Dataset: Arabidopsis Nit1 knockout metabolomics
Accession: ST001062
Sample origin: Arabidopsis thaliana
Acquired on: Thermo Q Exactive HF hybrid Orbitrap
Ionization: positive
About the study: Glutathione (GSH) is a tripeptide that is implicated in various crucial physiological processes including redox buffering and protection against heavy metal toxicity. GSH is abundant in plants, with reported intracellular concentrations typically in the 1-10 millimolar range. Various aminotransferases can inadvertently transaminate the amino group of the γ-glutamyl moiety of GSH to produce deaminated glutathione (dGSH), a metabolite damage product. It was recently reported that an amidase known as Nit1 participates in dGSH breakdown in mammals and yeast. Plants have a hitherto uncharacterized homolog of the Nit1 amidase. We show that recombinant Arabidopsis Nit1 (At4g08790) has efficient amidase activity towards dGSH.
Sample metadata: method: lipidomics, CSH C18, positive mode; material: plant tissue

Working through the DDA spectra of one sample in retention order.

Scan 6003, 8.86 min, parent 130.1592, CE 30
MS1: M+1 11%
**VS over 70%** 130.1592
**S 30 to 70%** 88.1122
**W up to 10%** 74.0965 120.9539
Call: The ion is C8H20N+.
Peak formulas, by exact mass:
  130.1592 C8H20N+ (precursor)
  88.1122 C5H14N+
  74.0965 C4H12N+

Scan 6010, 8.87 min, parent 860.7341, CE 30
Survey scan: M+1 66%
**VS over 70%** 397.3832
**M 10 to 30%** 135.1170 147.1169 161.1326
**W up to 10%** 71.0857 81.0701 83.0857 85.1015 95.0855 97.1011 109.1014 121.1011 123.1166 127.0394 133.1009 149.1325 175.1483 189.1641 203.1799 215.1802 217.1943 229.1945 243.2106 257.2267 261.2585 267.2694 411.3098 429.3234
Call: CCCCCCCCCCCCCCCCCC(=O)OCC1OC(OC2CCC3(C)C(=CCC4C3CCC3(C)C(C(C)CCC(CC)C(C)C)CCC43)C2)C(O)C(O)C1O or a close isomer (C53H94O7, [M+NH4]+).
Peak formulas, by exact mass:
  397.3832 C29H49+
  257.2267 C19H29+
  243.2106 C18H27+
  215.1802 C16H23+
  189.1641 C14H21+
  175.1483 C13H19+
  161.1326 C12H17+
  149.1325 C11H17+
  147.1169 C11H15+
  135.1170 C10H15+
  123.1166 C9H15+
  109.1014 C8H13+
  97.1011 C7H13+
  95.0855 C7H11+
  85.1015 C6H13+
  83.0857 C6H11+
  81.0701 C6H9+
  71.0857 C5H11+

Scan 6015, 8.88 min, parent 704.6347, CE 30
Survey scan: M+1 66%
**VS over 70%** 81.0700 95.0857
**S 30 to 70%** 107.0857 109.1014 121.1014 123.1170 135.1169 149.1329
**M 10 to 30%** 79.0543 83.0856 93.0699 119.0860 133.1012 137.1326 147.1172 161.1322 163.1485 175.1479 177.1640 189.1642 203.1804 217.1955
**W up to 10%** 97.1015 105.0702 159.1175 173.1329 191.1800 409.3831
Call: C48H82NO2+; most likely C48H78O2 as [M+NH4]+. No structure assigned.
Structure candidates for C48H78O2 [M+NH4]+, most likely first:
  CCC=CCC=CCC=CCCCCCCCC(=O)OC1CCC23CC24CCC2(C)C(C(C)CCC=C(C)C)CCC2(C)C4CCC3C1(C)C, p=10%
  C=C(C)C1CCC2(C)CCC3(C)C(CCC4C5(C)CCC(OC(=O)CCCCCCCC=CCC=CCC=CCC)C(C)(C)C5CCC43C)C12, p=10%
  CCC=CCC=CCC=CCCCCCCCC(=O)OC1CCC2(C)C3=C(CCC2C1(C)C)C1(C)CCC(C(C)CCC=C(C)C)C1(C)CC3, p=8%
  none of these, p=72%
Peak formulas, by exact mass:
  409.3831 C30H49+
  217.1955 C16H25+
  203.1804 C15H23+
  191.1800 C14H23+
  189.1642 C14H21+
  177.1640 C13H21+
  175.1479 C13H19+
  173.1329 C13H17+
  163.1485 C12H19+
  161.1322 C12H17+
  159.1175 C12H15+
  149.1329 C11H17+
  147.1172 C11H15+
  137.1326 C10H17+
  135.1169 C10H15+
  133.1012 C10H13+
  123.1170 C9H15+
  119.0860 C9H11+
  109.1014 C8H13+
  107.0857 C8H11+
  105.0702 C8H9+
  97.1015 C7H13+
  95.0857 C7H11+
  93.0699 C7H9+
  83.0856 C6H11+
  81.0700 C6H9+
  79.0543 C6H7+

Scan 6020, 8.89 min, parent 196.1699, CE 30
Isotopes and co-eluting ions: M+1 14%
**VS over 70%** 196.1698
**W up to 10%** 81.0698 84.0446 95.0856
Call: The ion is C12H22NO+.
Peak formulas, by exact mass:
  196.1698 C12H22NO+ (precursor)
  95.0856 C7H11+
  84.0446 C4H6NO+
  81.0698 C6H9+

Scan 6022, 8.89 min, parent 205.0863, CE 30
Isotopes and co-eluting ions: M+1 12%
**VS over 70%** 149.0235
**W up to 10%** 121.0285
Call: The ion is C12H13O3+. Possibly formed in the source.
Peak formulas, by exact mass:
  149.0235 C8H5O3+

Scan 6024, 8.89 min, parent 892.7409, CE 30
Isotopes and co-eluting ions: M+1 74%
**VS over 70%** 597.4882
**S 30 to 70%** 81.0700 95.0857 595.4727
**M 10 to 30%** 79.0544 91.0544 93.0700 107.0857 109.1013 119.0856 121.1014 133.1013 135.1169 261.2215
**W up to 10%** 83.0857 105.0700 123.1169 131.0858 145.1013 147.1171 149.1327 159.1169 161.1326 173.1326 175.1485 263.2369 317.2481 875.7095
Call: Lipid: TG 54:8 (C57H94O6, [M+NH4]+). Sum composition; the individual chains are not resolved.
Peak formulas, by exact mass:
  597.4882 C39H65O4+
  595.4727 C39H63O4+
  317.2481 C21H33O2+
  263.2369 C18H31O+
  261.2215 C18H29O+
  175.1485 C13H19+
  173.1326 C13H17+
  161.1326 C12H17+
  159.1169 C12H15+
  149.1327 C11H17+
  147.1171 C11H15+
  145.1013 C11H13+
  135.1169 C10H15+
  133.1013 C10H13+
  131.0858 C10H11+
  123.1169 C9H15+
  119.0856 C9H11+
  109.1013 C8H13+
  107.0857 C8H11+
  105.0700 C8H9+
  95.0857 C7H11+
  93.0700 C7H9+
  91.0544 C7H7+
  83.0857 C6H11+
  81.0700 C6H9+
  79.0544 C6H7+

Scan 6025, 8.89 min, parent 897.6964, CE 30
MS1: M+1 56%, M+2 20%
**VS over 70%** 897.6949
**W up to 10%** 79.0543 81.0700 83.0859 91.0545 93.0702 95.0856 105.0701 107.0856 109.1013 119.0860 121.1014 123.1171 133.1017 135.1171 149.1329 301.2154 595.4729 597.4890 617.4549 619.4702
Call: C57H94NaO6+; most likely C57H94O6 as [M+Na]+. No structure assigned. Likely class: Glycerolipids.
Peak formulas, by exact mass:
  897.6949 C57H94NaO6+ (precursor)
  619.4702 C39H64NaO4+
  617.4549 C39H62NaO4+
  597.4890 C39H65O4+
  595.4729 C39H63O4+
  149.1329 C11H17+
  135.1171 C10H15+
  133.1017 C10H13+
  123.1171 C9H15+
  119.0860 C9H11+
  109.1013 C8H13+
  107.0856 C8H11+
  105.0701 C8H9+
  95.0856 C7H11+
  93.0702 C7H9+
  91.0545 C7H7+
  83.0859 C6H11+
  81.0700 C6H9+
  79.0543 C6H7+

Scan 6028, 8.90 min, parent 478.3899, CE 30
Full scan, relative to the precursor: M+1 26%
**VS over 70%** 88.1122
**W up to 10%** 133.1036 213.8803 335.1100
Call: The ion is C29H52NO4+.
Peak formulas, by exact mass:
  88.1122 C5H14N+

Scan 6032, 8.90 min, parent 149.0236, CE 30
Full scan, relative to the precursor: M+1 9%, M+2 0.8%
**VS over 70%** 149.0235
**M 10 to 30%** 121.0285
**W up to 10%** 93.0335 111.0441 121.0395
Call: The ion is C8H5O3+.
Peak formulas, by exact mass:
  149.0235 C8H5O3+ (precursor)
  121.0285 C7H5O2+
  93.0335 C6H5O+

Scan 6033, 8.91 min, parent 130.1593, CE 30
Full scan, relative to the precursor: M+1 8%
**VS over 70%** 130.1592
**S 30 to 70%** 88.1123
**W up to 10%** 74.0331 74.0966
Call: The ion is C8H20N+. Likely class: Organonitrogen compounds.
Peak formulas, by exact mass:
  130.1592 C8H20N+ (precursor)
  88.1123 C5H14N+
  74.0966 C4H12N+

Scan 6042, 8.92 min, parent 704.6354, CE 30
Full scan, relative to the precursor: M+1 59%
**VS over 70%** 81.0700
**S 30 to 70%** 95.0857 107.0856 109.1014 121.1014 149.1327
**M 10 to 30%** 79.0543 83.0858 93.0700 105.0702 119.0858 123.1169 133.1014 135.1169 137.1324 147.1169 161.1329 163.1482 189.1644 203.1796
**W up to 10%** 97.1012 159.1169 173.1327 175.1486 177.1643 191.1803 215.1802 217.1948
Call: C48H82NO2+; most likely C48H78O2 as [M+NH4]+. No structure assigned.
Structure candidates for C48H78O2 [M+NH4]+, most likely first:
  CCC=CCC=CCC=CCCCCCCCC(=O)OC1CCC23CC24CCC2(C)C(C(C)CCC=C(C)C)CCC2(C)C4CCC3C1(C)C, p=10%
  C=C(C)C1CCC2(C)CCC3(C)C(CCC4C5(C)CCC(OC(=O)CCCCCCCC=CCC=CCC=CCC)C(C)(C)C5CCC43C)C12, p=10%
  CCC=CCC=CCC=CCCCCCCCC(=O)OC1CCC2(C)C3=C(CCC2C1(C)C)C1(C)CCC(C(C)CCC=C(C)C)C1(C)CC3, p=8%
  none of these, p=72%
Peak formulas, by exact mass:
  217.1948 C16H25+
  215.1802 C16H23+
  203.1796 C15H23+
  191.1803 C14H23+
  189.1644 C14H21+
  177.1643 C13H21+
  175.1486 C13H19+
  173.1327 C13H17+
  163.1482 C12H19+
  161.1329 C12H17+
  159.1169 C12H15+
  149.1327 C11H17+
  147.1169 C11H15+
  137.1324 C10H17+
  135.1169 C10H15+
  133.1014 C10H13+
  123.1169 C9H15+
  119.0858 C9H11+
  109.1014 C8H13+
  107.0856 C8H11+
  105.0702 C8H9+
  97.1012 C7H13+
  95.0857 C7H11+
  93.0700 C7H9+
  83.0858 C6H11+
  81.0700 C6H9+
  79.0543 C6H7+

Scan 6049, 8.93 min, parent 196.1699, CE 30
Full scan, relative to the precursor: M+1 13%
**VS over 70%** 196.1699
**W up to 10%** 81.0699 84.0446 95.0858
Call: The ion is C12H22NO+.
Peak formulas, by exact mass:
  196.1699 C12H22NO+ (precursor)
  95.0858 C7H11+
  84.0446 C4H6NO+
  81.0699 C6H9+

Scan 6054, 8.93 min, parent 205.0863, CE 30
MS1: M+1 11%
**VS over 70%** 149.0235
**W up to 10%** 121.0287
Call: The ion is C12H13O3+. Possibly formed in the source.
Peak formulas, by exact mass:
  149.0235 C8H5O3+

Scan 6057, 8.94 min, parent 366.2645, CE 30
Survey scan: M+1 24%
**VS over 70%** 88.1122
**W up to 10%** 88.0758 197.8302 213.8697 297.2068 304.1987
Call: Ion formula probably C21H36NO4+.
Peak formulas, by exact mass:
  88.1122 C5H14N+
  88.0758 C4H10NO+

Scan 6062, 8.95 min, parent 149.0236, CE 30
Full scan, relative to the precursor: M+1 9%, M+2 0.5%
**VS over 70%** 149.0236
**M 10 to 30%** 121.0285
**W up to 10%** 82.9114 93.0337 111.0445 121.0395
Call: The ion is C8H5O3+.
Peak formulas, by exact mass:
  149.0236 C8H5O3+ (precursor)
  121.0285 C7H5O2+
  93.0337 C6H5O+

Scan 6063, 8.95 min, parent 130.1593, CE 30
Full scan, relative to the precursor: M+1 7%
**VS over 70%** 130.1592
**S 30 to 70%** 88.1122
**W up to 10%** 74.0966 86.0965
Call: The ion is C8H20N+.
Peak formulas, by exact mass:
  130.1592 C8H20N+ (precursor)
  88.1122 C5H14N+
  74.0966 C4H12N+

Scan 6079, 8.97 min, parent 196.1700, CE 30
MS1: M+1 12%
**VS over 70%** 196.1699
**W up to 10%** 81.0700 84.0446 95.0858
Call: The ion is C12H22NO+.
Peak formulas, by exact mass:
  196.1699 C12H22NO+ (precursor)
  95.0858 C7H11+
  84.0446 C4H6NO+
  81.0700 C6H9+

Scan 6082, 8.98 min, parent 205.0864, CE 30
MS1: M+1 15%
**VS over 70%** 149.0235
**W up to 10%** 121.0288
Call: The ion is C12H13O3+. Possibly formed in the source.
Peak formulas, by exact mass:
  149.0235 C8H5O3+

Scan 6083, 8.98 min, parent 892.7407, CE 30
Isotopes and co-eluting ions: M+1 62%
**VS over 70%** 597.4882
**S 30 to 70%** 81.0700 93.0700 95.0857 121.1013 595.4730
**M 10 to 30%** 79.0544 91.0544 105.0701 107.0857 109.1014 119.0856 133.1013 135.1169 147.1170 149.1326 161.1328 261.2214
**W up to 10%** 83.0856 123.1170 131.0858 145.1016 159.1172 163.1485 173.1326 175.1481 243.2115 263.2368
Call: [M+NH4]+ of TG 54:8, C57H94O6 (rule-based lipid annotation).
Peak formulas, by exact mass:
  597.4882 C39H65O4+
  595.4730 C39H63O4+
  263.2368 C18H31O+
  261.2214 C18H29O+
  243.2115 C18H27+
  175.1481 C13H19+
  173.1326 C13H17+
  163.1485 C12H19+
  161.1328 C12H17+
  159.1172 C12H15+
  149.1326 C11H17+
  147.1170 C11H15+
  145.1016 C11H13+
  135.1169 C10H15+
  133.1013 C10H13+
  131.0858 C10H11+
  123.1170 C9H15+
  119.0856 C9H11+
  109.1014 C8H13+
  107.0857 C8H11+
  105.0701 C8H9+
  95.0857 C7H11+
  93.0700 C7H9+
  91.0544 C7H7+
  83.0856 C6H11+
  81.0700 C6H9+
  79.0544 C6H7+

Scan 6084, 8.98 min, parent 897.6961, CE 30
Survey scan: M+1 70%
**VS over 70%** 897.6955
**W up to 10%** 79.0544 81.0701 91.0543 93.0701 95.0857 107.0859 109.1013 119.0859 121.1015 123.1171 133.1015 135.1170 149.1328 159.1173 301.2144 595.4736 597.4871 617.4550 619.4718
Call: C57H94NaO6+; most likely C57H94O6 as [M+Na]+. No structure assigned.
Peak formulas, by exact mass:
  897.6955 C57H94NaO6+ (precursor)
  617.4550 C39H62NaO4+
  595.4736 C39H63O4+
  301.2144 C18H30NaO2+
  159.1173 C12H15+
  149.1328 C11H17+
  135.1170 C10H15+
  133.1015 C10H13+
  123.1171 C9H15+
  119.0859 C9H11+
  109.1013 C8H13+
  107.0859 C8H11+
  95.0857 C7H11+
  93.0701 C7H9+
  91.0543 C7H7+
  81.0701 C6H9+
  79.0544 C6H7+

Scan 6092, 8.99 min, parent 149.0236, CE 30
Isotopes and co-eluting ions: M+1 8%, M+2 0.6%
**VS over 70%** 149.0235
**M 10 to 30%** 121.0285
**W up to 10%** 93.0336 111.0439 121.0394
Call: The ion is C8H5O3+.
Peak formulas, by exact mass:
  149.0235 C8H5O3+ (precursor)
  121.0285 C7H5O2+
  93.0336 C6H5O+

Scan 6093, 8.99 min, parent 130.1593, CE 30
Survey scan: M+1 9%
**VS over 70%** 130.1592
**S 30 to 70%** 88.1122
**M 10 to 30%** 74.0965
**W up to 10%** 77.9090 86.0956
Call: The ion is C8H20N+. Likely class: Organonitrogen compounds.
Peak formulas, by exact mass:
  130.1592 C8H20N+ (precursor)
  88.1122 C5H14N+
  74.0965 C4H12N+
